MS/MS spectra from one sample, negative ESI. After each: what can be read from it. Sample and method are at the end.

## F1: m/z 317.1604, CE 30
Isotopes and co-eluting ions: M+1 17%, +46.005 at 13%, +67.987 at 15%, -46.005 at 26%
{"peaks": {"57.0346": [24, "C3H5O-"],"59.0138": [100, "C2H3O2-"],"87.0090": [34, "C3H3O3-"],"97.0658": [19, "C6H9O-"],"99.0452": [54, "C5H7O2-"],"108.1222": 15,"113.0609": [20, "C6H9O2-"],"163.7982": 14,"176.9164": 13,"257.1047": 16,"257.1387": [23, "C13H21O5- (loss of C2H4O2)"],"317.1599": [30, "C15H25O7- (precursor)"]}}
Composition C15H25O7-; not identified further. Estimated probability 0.92. RT = 9.6 min

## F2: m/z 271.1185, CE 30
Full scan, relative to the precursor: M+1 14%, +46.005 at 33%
{"peaks": {"59.0139": [44, "C2H3O2-"],"87.0090": [55, "C3H3O3-"],"97.0662": [31, "C6H9O-"],"213.1498": 34,"271.1190": [100, "C13H19O6- (precursor)"]}}
Composition C13H19O6-; not identified further. Estimated probability 0.97. RT = 9.6 min

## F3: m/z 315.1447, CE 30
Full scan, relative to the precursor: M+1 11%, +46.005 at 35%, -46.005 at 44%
{"peaks": {"59.0138": [100, "C2H3O2-"],"87.0086": [21, "C3H3O3-"],"89.0244": [13, "C3H5O3-"],"315.1442": [26, "C15H23O7- (precursor)"]}}
Composition C15H23O7-; not identified further. Estimated probability 0.93. RT = 9.6 min

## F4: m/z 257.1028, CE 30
{"peaks": {"50.9074": 39,"87.0086": [78, "C3H3O3-"],"99.0453": [51, "C5H7O2-"],"153.0922": [100, "C9H13O2-"],"155.0718": [87, "C8H11O3-"],"257.1057": [71, "C12H17O6- (precursor)"]}}
Composition C12H17O6-; not identified further. Estimated probability 0.99. RT = 9.6 min

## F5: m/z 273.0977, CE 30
{"peaks": {"57.0347": [28, "C3H5O-"],"59.0138": [100, "C2H3O2-"],"87.0090": [56, "C3H3O3-"],"99.0451": [30, "C5H7O2-"],"104.1196": 19,"105.0730": 19,"113.0608": [33, "C6H9O2-"],"169.0859": 22,"213.0775": [81, "C10H13O5- (loss of C2H4O2)"],"273.0989": [44, "C12H17O7- (precursor)"]}}
Composition C12H17O7-; not identified further. Estimated probability 0.99. RT = 9.6 min

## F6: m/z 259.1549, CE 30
{"peaks": {"57.0346": [20, "C3H5O-"],"59.0137": [96, "C2H3O2-"],"73.0295": [20, "C3H5O2-"],"87.0085": [100, "C3H3O3-"],"99.0455": [26, "C5H7O2-"],"102.0528": 17,"111.0812": [22, "C7H11O-"],"118.8902": 18,"143.0719": [33, "C7H11O3-"],"241.1081": 17,"252.3156": 16,"259.1559": [56, "C13H23O5- (precursor)"]}}
Composition C13H23O5-; not identified further. Estimated probability 1.00. RT = 9.6 min

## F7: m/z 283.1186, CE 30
{"peaks": {"57.0345": [84, "C3H5O-"],"59.0138": [65, "C2H3O2-"],"81.0342": [75, "C5H5O-"],"97.0659": [72, "C6H9O-"],"99.0454": [100, "C5H7O2-"]}}
Composition C14H19O6-; not identified further. Estimated probability 0.97. RT = 9.6 min

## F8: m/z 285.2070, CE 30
{"peaks": {"59.0139": [79, "C2H3O2-"],"87.0087": [33, "C3H3O3-"],"135.9309": 18,"285.2070": [100, "C16H29O4- (precursor)"]}}
Composition C16H29O4-; not identified further. Estimated probability 0.94. RT = 9.6 min

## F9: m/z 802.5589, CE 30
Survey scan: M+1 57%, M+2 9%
{"peaks": {"168.0434": 3,"224.0685": 4,"241.2172": [57, "C15H29O2-"],"242.2228": 3,"279.1931": 4,"279.2003": 1,"279.2328": [100, "C18H31O2-"],"280.2360": 7,"289.6827": 3,"466.2938": [5, "C22H45NO7P-"],"504.3131": 3,"509.9225": 2,"728.3713": 3,"728.5220": [23, "C40H75NO8P- (loss of C3H6O2)"],"729.5209": 3}}
phosphatidylcholine; PC 15:0_18:2; C41H78NO8P; [M+CH3COO]-. RT = 9.6 min

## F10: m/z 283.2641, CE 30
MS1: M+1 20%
{"peaks": {"57.0345": [1, "C3H5O-"],"59.0138": [1, "C2H3O2-"],"83.0500": [1, "C5H7O-"],"99.0453": [1, "C5H7O2-"],"239.2019": [1, "C15H27O2- (loss of C3H8)"],"283.2640": [100, "C18H35O2- (precursor)"]}}
Composition C18H35O2-; not identified further. Likely class: Fatty Acyls. Possibly formed in the source. Estimated probability 1.00. RT = 9.6 min

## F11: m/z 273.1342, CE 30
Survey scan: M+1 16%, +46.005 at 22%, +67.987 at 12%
{"peaks": {"57.0345": [16, "C3H5O-"],"59.0138": [100, "C2H3O2-"],"87.0090": [47, "C3H3O3-"],"99.0450": [20, "C5H7O2-"],"113.0606": [16, "C6H9O2-"],"169.0870": [22, "C9H13O3-"],"213.0757": 71,"273.1350": [85, "C13H21O6- (precursor)"]}}
Composition C13H21O6-; not identified further. Estimated probability 1.00. RT = 9.6 min

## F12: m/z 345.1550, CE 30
{"peaks": {"57.0342": [12, "C3H5O-"],"59.0138": [100, "C2H3O2-"],"87.0087": [33, "C3H3O3-"],"92.1101": 13,"113.0608": [26, "C6H9O2-"],"345.1557": [23, "C16H25O8- (precursor)"]}}
Composition C16H25O8-; not identified further. Estimated probability 0.97. RT = 9.6 min

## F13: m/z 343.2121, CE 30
{"peaks": {"55.0135": 17,"59.0138": [100, "C2H3O2-"],"87.0082": [22, "C3H3O3-"],"113.0607": [20, "C6H9O2-"]}}
Composition C18H31O6-; not identified further. Estimated probability 0.99. RT = 9.6 min

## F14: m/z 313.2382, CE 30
{"peaks": {"59.0139": [100, "C2H3O2-"],"87.0086": [36, "C3H3O3-"],"101.0114": 17,"255.1963": [21, "C15H27O3- (loss of C3H6O)"],"295.2283": [22, "C18H31O3- (loss of H2O)"],"313.2398": [70, "C18H33O4- (precursor)"]}}
Composition C18H33O4-; not identified further. Estimated probability 0.97. RT = 9.6 min

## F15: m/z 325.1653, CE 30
{"peaks": {"59.0140": [100, "C2H3O2-"],"281.2500": 100}}
Composition C17H25O6-; not identified further. This ion alone may not settle the call. Estimated probability 0.94. RT = 9.6 min

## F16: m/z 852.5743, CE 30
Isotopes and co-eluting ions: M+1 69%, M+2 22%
{"peaks": {"100.9332": 3,"168.0434": [8, "C4H11NO4P-"],"206.1643": 2,"224.0673": 2,"267.2019": 2,"267.2329": [100, "C17H31O2-"],"268.2372": 5,"293.2485": [4, "C19H33O2-"],"303.2327": [98, "C20H31O2-"],"303.2752": 5,"304.2379": 6,"364.0572": 3,"492.3177": 4,"528.3101": [5, "C27H47NO7P-"],"778.5394": [30, "C44H77NO8P- (loss of C3H6O2)"],"779.5412": 6}}
Head-group and chain ions give phosphatidylcholine: PC 17:1_20:4, C45H80NO8P, [M+CH3COO]-. RT = 9.6 min

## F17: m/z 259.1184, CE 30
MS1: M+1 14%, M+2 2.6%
{"peaks": {"59.0137": [45, "C2H3O2-"],"59.0395": 10,"73.0294": [19, "C3H5O2-"],"87.0089": [72, "C3H3O3-"],"91.8621": 9,"99.0448": [15, "C5H7O2-"],"143.0716": [19, "C7H11O3-"],"153.0920": [9, "C9H13O2-"],"259.1190": [100, "C12H19O6- (precursor)"]}}
Composition C12H19O6-; not identified further. Estimated probability 1.00. RT = 9.6 min

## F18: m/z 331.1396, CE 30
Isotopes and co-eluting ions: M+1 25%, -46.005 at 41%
{"peaks": {"59.0138": [100, "C2H3O2-"],"59.9236": 8,"87.0087": [9, "C3H3O3-"],"113.0607": [8, "C6H9O2-"],"128.1327": 7,"182.1691": 7,"271.1181": [13, "C13H19O6- (loss of C2H4O2)"],"294.6937": 8}}
Composition C15H23O8-; not identified further. Estimated probability 0.99. RT = 9.6 min

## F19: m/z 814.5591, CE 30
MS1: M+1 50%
{"peaks": {"111.9940": 6,"227.1427": [6, "C9H24O4P-"],"251.2016": [44, "C16H27O2-"],"253.2179": [11, "C16H29O2-"],"255.2334": [20, "C16H31O2-"],"265.2173": [100, "C17H29O2-"],"267.2331": [42, "C17H31O2-"],"277.2162": 35,"279.2336": [10, "C18H31O2-"],"281.2507": 15,"305.2480": [7, "C20H33O2-"],"723.4577": 7,"740.5242": [46, "C41H75NO8P- (loss of C3H6O2)"]}}
[M+CH3COO]- of PC 34:3, C42H78NO8P (rule-based lipid annotation). Only the total of carbons and double bonds is known. RT = 9.6 min

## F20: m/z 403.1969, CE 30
{"peaks": {"59.0139": [100, "C2H3O2-"],"97.0662": [30, "C6H9O-"],"99.0454": [20, "C5H7O2-"],"113.0607": [26, "C6H9O2-"],"340.3785": 13,"403.2005": [22, "C19H31O9- (precursor)"]}}
Composition C19H31O9-; not identified further. Estimated probability 0.99. RT = 9.6 min

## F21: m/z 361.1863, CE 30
{"peaks": {"56.9437": 14,"57.0346": [20, "C3H5O-"],"59.0139": [100, "C2H3O2-"],"72.9683": 12,"73.0296": [20, "C3H5O2-"],"97.0661": [20, "C6H9O-"],"102.1114": 13,"113.0606": [15, "C6H9O2-"],"175.9836": 13,"301.1631": 16}}
Composition C17H29O8-; not identified further. Estimated probability 1.00. RT = 9.6 min

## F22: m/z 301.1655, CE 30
{"peaks": {"53.0771": 17,"59.0138": [100, "C2H3O2-"],"70.0668": 16,"80.0237": 15,"87.0087": [18, "C3H3O3-"],"301.1662": [31, "C15H25O6- (precursor)"]}}
Composition C15H25O6-; not identified further. Estimated probability 0.97. RT = 9.6 min

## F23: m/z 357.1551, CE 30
{"peaks": {"59.0139": [100, "C2H3O2-"],"87.0087": [53, "C3H3O3-"],"111.0814": [24, "C7H11O-"],"113.0604": [30, "C6H9O2-"],"125.8411": 23,"143.0714": [43, "C7H11O3-"]}}
Composition C17H25O8-; not identified further. Estimated probability 0.96. RT = 9.6 min

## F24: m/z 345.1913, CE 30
{"peaks": {"57.0346": [21, "C3H5O-"],"59.0138": [100, "C2H3O2-"],"87.0085": [24, "C3H3O3-"],"99.0455": [20, "C5H7O2-"],"113.0605": [24, "C6H9O2-"],"199.2228": 16,"293.0999": 20}}
Composition C17H29O7-; not identified further. Estimated probability 0.98. RT = 9.6 min

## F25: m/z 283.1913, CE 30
{"peaks": {"50.9055": 25,"57.0344": [26, "C3H5O-"],"81.0346": [24, "C5H5O-"],"83.0501": [42, "C5H7O-"],"184.2361": 25,"239.2022": [32, "C15H27O2- (loss of CO2)"],"283.1938": [100, "C16H27O4- (precursor)"]}}
Composition C16H27O4-; not identified further. Estimated probability 1.00. RT = 9.6 min

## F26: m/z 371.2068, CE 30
{"peaks": {"59.0138": [100, "C2H3O2-"],"87.0089": [29, "C3H3O3-"],"216.0978": 26,"353.2689": 24}}
Composition C19H31O7-; not identified further. Estimated probability 0.91. RT = 9.7 min

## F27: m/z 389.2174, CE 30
{"peaks": {"59.0138": [100, "C2H3O2-"],"80.0419": 6,"87.0088": [12, "C3H3O3-"],"97.0658": [6, "C6H9O-"],"99.0456": [6, "C5H7O2-"],"111.9825": 6,"112.0189": 5,"221.7847": 6,"229.7413": 5}}
Composition C19H33O8-; not identified further. Estimated probability 0.95. RT = 9.7 min

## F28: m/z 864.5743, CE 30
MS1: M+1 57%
{"peaks": {"168.0430": [5, "C4H11NO4P-"],"203.1805": 3,"224.0693": [4, "C7H15NO5P-"],"257.2273": [18, "C19H29-"],"258.2316": 1,"279.2318": 1,"281.2485": [62, "C18H33O2-"],"282.2517": 3,"301.2172": [100, "C20H29O2-"],"302.2206": 6,"303.2335": 1,"488.3151": 2,"506.3251": [11, "C25H49NO7P-"],"507.3287": 1,"790.5391": [27, "C45H77NO8P- (loss of C3H6O2)"],"791.5430": 4}}
PC 18:1_20:5, C46H80NO8P, [M+CH3COO]-; phosphatidylcholine by its class-specific fragments. RT = 9.7 min

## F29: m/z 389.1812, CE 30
{"peaks": {"59.0138": [100, "C2H3O2-"],"66.0183": 5,"85.9606": 5,"87.0087": [9, "C3H3O3-"],"118.8914": 5,"296.9567": 5,"329.1651": 5}}
Composition C18H29O9-; not identified further. Estimated probability 0.98. RT = 9.7 min

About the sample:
Organism or sample type: Caenorhabditis elegans
Acquired on: Thermo Orbitrap ID-X Tribrid
Sample: method: negative mode lipidomics, C18; medium: NGM plates with OP50, 51 mM NaCl; time: day 1 adult; material: whole worms (day 1 adults); genotype: osm-8(dr170) mutant; sample source: C.Elegans tissue
Title: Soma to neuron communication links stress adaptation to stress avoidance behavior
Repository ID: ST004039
